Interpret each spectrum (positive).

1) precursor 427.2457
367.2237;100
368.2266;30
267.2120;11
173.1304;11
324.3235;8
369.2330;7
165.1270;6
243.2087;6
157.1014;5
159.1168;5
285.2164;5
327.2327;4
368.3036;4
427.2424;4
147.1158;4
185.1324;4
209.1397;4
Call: Likely formula C24H36O5 ([M+Na]+, ion C24H36NaO5+). RT = 6.4 min.
Fragment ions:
427.2424: C24H36NaO5+ (precursor)
367.2237: C22H32NaO3+ (C2H4O2 lost)
327.2327: C22H31O2+
267.2120: C20H27+
165.1270: C11H17O+
159.1168: C12H15+
157.1014: C12H13+

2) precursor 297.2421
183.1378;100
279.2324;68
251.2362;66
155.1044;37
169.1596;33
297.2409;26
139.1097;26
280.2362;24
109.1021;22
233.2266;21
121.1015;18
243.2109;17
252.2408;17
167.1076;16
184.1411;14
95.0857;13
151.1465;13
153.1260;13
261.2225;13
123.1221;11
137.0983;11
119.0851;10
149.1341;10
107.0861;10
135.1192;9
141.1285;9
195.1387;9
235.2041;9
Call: The ion is C18H33O3+. RT = 6.4 min.
Fragment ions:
297.2409: C18H33O3+ (precursor)
279.2324: C18H31O2+ (H2O lost)
261.2225: C18H29O+ (2 H2O lost)
251.2362: C17H31O+ (CH2O2 lost)
243.2109: C18H27+ (3 H2O lost)
235.2041: C16H27O+ (C2H6O2 lost)
233.2266: C17H29+ (CH2O2 + H2O lost)
195.1387: C12H19O2+
183.1378: C11H19O2+
169.1596: C11H21O+
167.1076: C10H15O2+
121.1015: C9H13+
119.0851: C9H11+
109.1021: C8H13+
107.0861: C8H11+
95.0857: C7H11+

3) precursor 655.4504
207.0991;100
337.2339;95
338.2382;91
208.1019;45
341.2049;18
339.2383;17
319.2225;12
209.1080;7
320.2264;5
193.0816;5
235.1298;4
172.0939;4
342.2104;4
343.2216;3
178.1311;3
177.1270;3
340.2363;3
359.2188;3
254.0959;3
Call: Unknown. RT = 6.5 min

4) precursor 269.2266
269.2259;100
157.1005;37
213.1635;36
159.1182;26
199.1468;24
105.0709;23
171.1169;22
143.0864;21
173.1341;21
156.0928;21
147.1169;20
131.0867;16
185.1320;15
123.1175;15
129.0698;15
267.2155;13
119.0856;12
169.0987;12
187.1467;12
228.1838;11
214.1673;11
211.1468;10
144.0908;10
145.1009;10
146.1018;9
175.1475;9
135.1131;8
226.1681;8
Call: The ion is C20H29+. RT = 6.5 min.
Fragment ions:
269.2259: C20H29+ (precursor)
213.1635: C16H21+ (C4H8 lost)
211.1468: C16H19+ (C4H10 lost)
199.1468: C15H19+ (C5H10 lost)
185.1320: C14H17+ (C6H12 lost)
175.1475: C13H19+ (C7H10 lost)
171.1169: C13H15+ (C7H14 lost)
157.1005: C12H13+
156.0928: C12H12+•
147.1169: C11H15+
145.1009: C11H13+
143.0864: C11H11+
129.0698: C10H9+
123.1175: C9H15+
119.0856: C9H11+
105.0709: C8H9+
Ranked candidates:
14% CC=C(C)C=CC=C(C)C=CC1=C(C)C(O)CCC1(C)C as [M+H-H2O]+
5% C=CC1(C)CC2=C(C(O)C1)C1(C)CCCC(C)(C)C1CC2O as [M+H-2H2O]+
81% other

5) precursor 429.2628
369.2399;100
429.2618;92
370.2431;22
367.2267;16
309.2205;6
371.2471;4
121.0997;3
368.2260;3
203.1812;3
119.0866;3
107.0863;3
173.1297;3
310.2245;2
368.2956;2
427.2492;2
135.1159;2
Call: Likely formula C24H38O5 ([M+Na]+, ion C24H38NaO5+). RT = 6.5 min.
Fragment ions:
429.2618: C24H38NaO5+ (precursor)
369.2399: C22H34NaO3+ (C2H4O2 lost)

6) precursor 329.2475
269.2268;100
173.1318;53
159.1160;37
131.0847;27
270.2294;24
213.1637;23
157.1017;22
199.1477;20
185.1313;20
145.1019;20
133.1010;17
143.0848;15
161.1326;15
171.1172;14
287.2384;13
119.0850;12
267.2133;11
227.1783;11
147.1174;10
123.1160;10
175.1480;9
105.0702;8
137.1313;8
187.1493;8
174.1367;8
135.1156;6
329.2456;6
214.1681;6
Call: The ion is C22H33O2+. RT = 6.5 min.
Fragment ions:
329.2456: C22H33O2+ (precursor)
287.2384: C20H31O+ (C2H2O lost)
269.2268: C20H29+ (C2H4O2 lost)
227.1783: C17H23+
213.1637: C16H21+
199.1477: C15H19+
187.1493: C14H19+
185.1313: C14H17+
175.1480: C13H19+
173.1318: C13H17+
171.1172: C13H15+
161.1326: C12H17+
159.1160: C12H15+
157.1017: C12H13+
147.1174: C11H15+
145.1019: C11H13+
143.0848: C11H11+
135.1156: C10H15+
133.1010: C10H13+
131.0847: C10H11+
123.1160: C9H15+
119.0850: C9H11+
105.0702: C8H9+

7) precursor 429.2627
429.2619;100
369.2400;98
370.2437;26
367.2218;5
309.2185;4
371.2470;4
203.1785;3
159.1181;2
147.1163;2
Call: Likely formula C24H38O5 ([M+Na]+, ion C24H38NaO5+). RT = 6.5 min.
Fragment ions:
429.2619: C24H38NaO5+ (precursor)
369.2400: C22H34NaO3+ (C2H4O2 lost)
367.2218: C22H32NaO3+ (C2H6O2 lost)
309.2185: C20H30NaO+

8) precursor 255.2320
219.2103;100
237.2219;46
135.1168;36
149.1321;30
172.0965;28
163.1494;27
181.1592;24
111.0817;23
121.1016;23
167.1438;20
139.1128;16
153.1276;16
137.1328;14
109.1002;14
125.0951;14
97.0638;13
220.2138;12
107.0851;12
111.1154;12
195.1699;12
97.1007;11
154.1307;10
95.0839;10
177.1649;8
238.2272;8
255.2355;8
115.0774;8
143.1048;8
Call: The ion is C16H31O2+. RT = 7.8 min.
Fragment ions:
237.2219: C16H29O+ (H2O lost)
219.2103: C16H27+ (2 H2O lost)
181.1592: C12H21O+ (C4H10O lost)
177.1649: C13H21+ (C3H10O2 lost)
167.1438: C11H19O+ (C5H12O lost)
153.1276: C10H17O+
137.1328: C10H17+
135.1168: C10H15+
125.0951: C8H13O+
121.1016: C9H13+
109.1002: C8H13+
107.0851: C8H11+
97.1007: C7H13+
97.0638: C6H9O+

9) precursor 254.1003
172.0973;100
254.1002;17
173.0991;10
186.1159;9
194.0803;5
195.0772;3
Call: Likely formula C10H17NO5 ([M+Na]+, ion C10H17NNaO5+). Class: Carboxylic acids and derivatives. RT = 10.4 min.
Fragment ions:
254.1002: C10H17NNaO5+ (precursor)
194.0803: C10H12NO3+ (H5NaO2 lost)
172.0973: C8H14NO3+ (C2H3NaO2 lost)
Ranked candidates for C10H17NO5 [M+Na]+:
42% 2-[acetyl(2-acetyloxyethyl)amino]ethyl acetate, CC(=O)OCCN(CCOC(C)=O)C(C)=O
4% (2-acetamido-3-acetyloxybutyl) acetate, CC(=O)NC(COC(C)=O)C(C)OC(C)=O
3% CC(=O)OCC(COC(C)=O)N(C)C(C)=O (in silico)
51% other

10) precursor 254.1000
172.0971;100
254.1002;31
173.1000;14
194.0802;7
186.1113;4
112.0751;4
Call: Likely formula C10H17NO5 ([M+Na]+, ion C10H17NNaO5+). Class: Carboxylic acids and derivatives. RT = 10.9 min.
Fragment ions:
254.1002: C10H17NNaO5+ (precursor)
194.0802: C10H12NO3+ (H5NaO2 lost)
186.1113: C9H16NO3+ (CHNaO2 lost)
172.0971: C8H14NO3+ (C2H3NaO2 lost)
112.0751: C6H10NO+
Ranked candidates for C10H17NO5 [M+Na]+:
42% 2-[acetyl(2-acetyloxyethyl)amino]ethyl acetate, CC(=O)OCCN(CCOC(C)=O)C(C)=O
4% (2-acetamido-3-acetyloxybutyl) acetate, CC(=O)NC(COC(C)=O)C(C)OC(C)=O
3% CC(=O)OCC(COC(C)=O)N(C)C(C)=O (in silico)
51% other

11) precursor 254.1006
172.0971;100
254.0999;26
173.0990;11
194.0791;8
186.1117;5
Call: Likely formula C10H17NO5 ([M+Na]+, ion C10H17NNaO5+). Class: Carboxylic acids and derivatives. RT = 11.4 min.
Fragment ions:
254.0999: C10H17NNaO5+ (precursor)
194.0791: C8H13NNaO3+ (C2H4O2 lost)
186.1117: C9H16NO3+ (CHNaO2 lost)
172.0971: C8H14NO3+ (C2H3NaO2 lost)
Ranked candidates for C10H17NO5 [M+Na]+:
42% 2-[acetyl(2-acetyloxyethyl)amino]ethyl acetate, CC(=O)OCCN(CCOC(C)=O)C(C)=O
4% (2-acetamido-3-acetyloxybutyl) acetate, CC(=O)NC(COC(C)=O)C(C)OC(C)=O
3% CC(=O)OCC(COC(C)=O)N(C)C(C)=O (in silico)
51% other

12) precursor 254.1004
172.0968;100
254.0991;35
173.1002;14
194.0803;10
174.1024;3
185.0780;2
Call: Likely formula C10H17NO5 ([M+Na]+, ion C10H17NNaO5+). Class: Carboxylic acids and derivatives. RT = 11.5 min.
Fragment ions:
254.0991: C10H17NNaO5+ (precursor)
194.0803: C10H12NO3+ (H5NaO2 lost)
172.0968: C8H14NO3+ (C2H3NaO2 lost)
Ranked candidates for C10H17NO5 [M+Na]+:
42% 2-[acetyl(2-acetyloxyethyl)amino]ethyl acetate, CC(=O)OCCN(CCOC(C)=O)C(C)=O
4% (2-acetamido-3-acetyloxybutyl) acetate, CC(=O)NC(COC(C)=O)C(C)OC(C)=O
3% CC(=O)OCC(COC(C)=O)N(C)C(C)=O (in silico)
51% other

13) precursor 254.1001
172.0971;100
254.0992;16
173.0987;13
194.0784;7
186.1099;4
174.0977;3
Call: Likely formula C10H17NO5 ([M+Na]+, ion C10H17NNaO5+). Class: Carboxylic acids and derivatives. RT = 12.0 min.
Fragment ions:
254.0992: C10H17NNaO5+ (precursor)
194.0784: C8H13NNaO3+ (C2H4O2 lost)
172.0971: C8H14NO3+ (C2H3NaO2 lost)
Ranked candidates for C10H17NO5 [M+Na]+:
42% 2-[acetyl(2-acetyloxyethyl)amino]ethyl acetate, CC(=O)OCCN(CCOC(C)=O)C(C)=O
4% (2-acetamido-3-acetyloxybutyl) acetate, CC(=O)NC(COC(C)=O)C(C)OC(C)=O
3% CC(=O)OCC(COC(C)=O)N(C)C(C)=O (in silico)
51% other

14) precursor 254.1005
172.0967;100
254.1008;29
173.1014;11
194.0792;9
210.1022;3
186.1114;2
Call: Likely formula C10H17NO5 ([M+Na]+, ion C10H17NNaO5+). Class: Carboxylic acids and derivatives. RT = 12.5 min.
Fragment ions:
254.1008: C10H17NNaO5+ (precursor)
194.0792: C8H13NNaO3+ (C2H4O2 lost)
172.0967: C8H14NO3+ (C2H3NaO2 lost)
Ranked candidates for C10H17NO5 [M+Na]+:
42% 2-[acetyl(2-acetyloxyethyl)amino]ethyl acetate, CC(=O)OCCN(CCOC(C)=O)C(C)=O
4% (2-acetamido-3-acetyloxybutyl) acetate, CC(=O)NC(COC(C)=O)C(C)OC(C)=O
3% CC(=O)OCC(COC(C)=O)N(C)C(C)=O (in silico)
51% other

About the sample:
Organism: Cyanobacteria
Mass spectrometer: maXis
Study design: A library of fractions from cyanobacterial collections was profiled by LC-MS/MS for natural product discovery on plates 32, 33 and 34. Runs are fractions of different collections plus solvent blanks; no experimental groups are compared.
Title: Cyanobacteria Plate 32 33 34
Tags: cyanobacterial extracts
